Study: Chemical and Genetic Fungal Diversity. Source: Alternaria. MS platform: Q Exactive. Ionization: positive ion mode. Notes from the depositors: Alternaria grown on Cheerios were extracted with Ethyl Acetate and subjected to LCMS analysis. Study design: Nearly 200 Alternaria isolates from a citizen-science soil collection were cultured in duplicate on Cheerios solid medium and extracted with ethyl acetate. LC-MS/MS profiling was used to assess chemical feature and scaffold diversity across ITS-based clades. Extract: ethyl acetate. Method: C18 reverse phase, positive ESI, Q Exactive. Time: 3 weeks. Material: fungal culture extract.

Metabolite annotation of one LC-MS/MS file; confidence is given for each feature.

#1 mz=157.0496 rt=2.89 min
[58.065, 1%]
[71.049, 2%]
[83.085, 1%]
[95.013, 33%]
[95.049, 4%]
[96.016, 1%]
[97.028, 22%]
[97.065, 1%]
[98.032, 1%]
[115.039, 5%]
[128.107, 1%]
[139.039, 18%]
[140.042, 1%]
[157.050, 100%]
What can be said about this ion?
Composition C7H9O4+; not identified further. Confidence 1.00.
Peaks:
- m/z 71.049 C4H7O+
- m/z 95.013 C5H3O2+
- m/z 95.049 C6H7O+
- m/z 97.028 C5H5O2+
- m/z 115.039 C5H7O3+
- m/z 139.039 C7H7O3+
- m/z 157.050 C7H9O4+ (precursor)

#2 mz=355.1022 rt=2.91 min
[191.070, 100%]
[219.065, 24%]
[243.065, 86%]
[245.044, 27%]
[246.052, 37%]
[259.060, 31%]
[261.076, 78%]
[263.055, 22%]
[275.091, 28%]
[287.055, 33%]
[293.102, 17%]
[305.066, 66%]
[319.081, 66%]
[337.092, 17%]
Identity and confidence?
Composition C16H19O9+; not identified further. Confidence 1.00.
Peaks:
- m/z 191.070 C11H11O3+
- m/z 219.065 C12H11O4+
- m/z 243.065 C14H11O4+
- m/z 245.044 C13H9O5+
- m/z 246.052 C13H10O5+•
- m/z 259.060 C14H11O5+
- m/z 261.076 C14H13O5+
- m/z 263.055 C13H11O6+
- m/z 275.091 C15H15O5+
- m/z 287.055 C15H11O6+
- m/z 293.102 C15H17O6+
- m/z 305.066 C15H13O7+
- m/z 319.081 C16H15O7+
- m/z 337.092 C16H17O8+

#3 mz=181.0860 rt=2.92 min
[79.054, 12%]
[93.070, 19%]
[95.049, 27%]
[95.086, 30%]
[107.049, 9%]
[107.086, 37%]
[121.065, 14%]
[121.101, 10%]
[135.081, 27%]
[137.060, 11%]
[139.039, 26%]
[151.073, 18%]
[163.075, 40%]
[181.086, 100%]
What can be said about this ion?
Composition C10H13O3+; not identified further. Confidence 1.00.
Peaks:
- m/z 79.054 C6H7+
- m/z 93.070 C7H9+
- m/z 95.049 C6H7O+
- m/z 95.086 C7H11+
- m/z 107.049 C7H7O+
- m/z 107.086 C8H11+
- m/z 121.065 C8H9O+
- m/z 135.081 C9H11O+
- m/z 137.060 C8H9O2+
- m/z 139.039 C7H7O3+
- m/z 163.075 C10H11O2+
- m/z 181.086 C10H13O3+ (precursor)

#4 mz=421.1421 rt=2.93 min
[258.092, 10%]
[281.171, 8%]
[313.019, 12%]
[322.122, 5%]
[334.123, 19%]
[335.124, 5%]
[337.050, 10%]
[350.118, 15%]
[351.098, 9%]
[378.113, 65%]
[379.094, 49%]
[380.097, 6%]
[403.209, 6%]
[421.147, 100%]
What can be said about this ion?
Unassigned.

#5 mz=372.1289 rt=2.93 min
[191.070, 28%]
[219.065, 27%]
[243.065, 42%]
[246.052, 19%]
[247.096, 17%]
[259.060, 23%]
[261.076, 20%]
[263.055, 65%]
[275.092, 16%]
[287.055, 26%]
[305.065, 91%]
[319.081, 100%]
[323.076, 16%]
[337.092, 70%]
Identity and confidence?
Likely formula C16H18O9 ([M+NH4]+, ion C16H22NO9+). Confidence 1.00.
Peaks:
- m/z 191.070 C11H11O3+
- m/z 219.065 C12H11O4+
- m/z 243.065 C14H11O4+
- m/z 246.052 C13H10O5+•
- m/z 247.096 C14H15O4+
- m/z 259.060 C14H11O5+
- m/z 261.076 C14H13O5+
- m/z 263.055 C13H11O6+
- m/z 275.092 C15H15O5+
- m/z 287.055 C15H11O6+
- m/z 305.065 C15H13O7+
- m/z 319.081 C16H15O7+
- m/z 323.076 C15H15O8+
- m/z 337.092 C16H17O8+

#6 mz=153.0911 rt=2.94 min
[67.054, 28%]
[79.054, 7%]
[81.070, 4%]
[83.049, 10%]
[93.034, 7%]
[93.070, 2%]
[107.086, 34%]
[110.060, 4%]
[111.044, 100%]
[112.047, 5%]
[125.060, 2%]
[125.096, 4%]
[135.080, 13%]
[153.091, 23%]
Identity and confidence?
Composition C9H13O2+; not identified further. Confidence 0.99.
Peaks:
- m/z 67.054 C5H7+
- m/z 79.054 C6H7+
- m/z 81.070 C6H9+
- m/z 83.049 C5H7O+
- m/z 93.034 C6H5O+
- m/z 107.086 C8H11+
- m/z 111.044 C6H7O2+
- m/z 135.080 C9H11O+
- m/z 153.091 C9H13O2+ (precursor)

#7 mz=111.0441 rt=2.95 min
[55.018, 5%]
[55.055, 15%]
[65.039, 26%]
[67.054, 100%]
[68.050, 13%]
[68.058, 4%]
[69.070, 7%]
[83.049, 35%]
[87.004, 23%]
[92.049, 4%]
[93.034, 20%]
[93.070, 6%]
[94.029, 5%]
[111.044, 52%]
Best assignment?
Composition C6H7O2+; not identified further. Confidence 1.00.
Peaks:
- m/z 55.018 C3H3O+
- m/z 55.055 C4H7+
- m/z 65.039 C5H5+
- m/z 67.054 C5H7+
- m/z 83.049 C5H7O+
- m/z 93.034 C6H5O+
- m/z 111.044 C6H7O2+ (precursor)

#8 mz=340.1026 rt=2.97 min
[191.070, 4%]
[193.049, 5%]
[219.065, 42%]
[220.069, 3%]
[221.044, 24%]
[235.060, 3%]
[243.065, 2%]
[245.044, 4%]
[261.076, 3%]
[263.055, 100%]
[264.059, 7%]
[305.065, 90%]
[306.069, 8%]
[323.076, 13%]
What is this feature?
Likely formula C15H14O8 ([M+NH4]+, ion C15H18NO8+). Confidence 0.99.
Peaks:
- m/z 193.049 C10H9O4+
- m/z 219.065 C12H11O4+
- m/z 221.044 C11H9O5+
- m/z 263.055 C13H11O6+
- m/z 305.065 C15H13O7+
- m/z 323.076 C15H15O8+
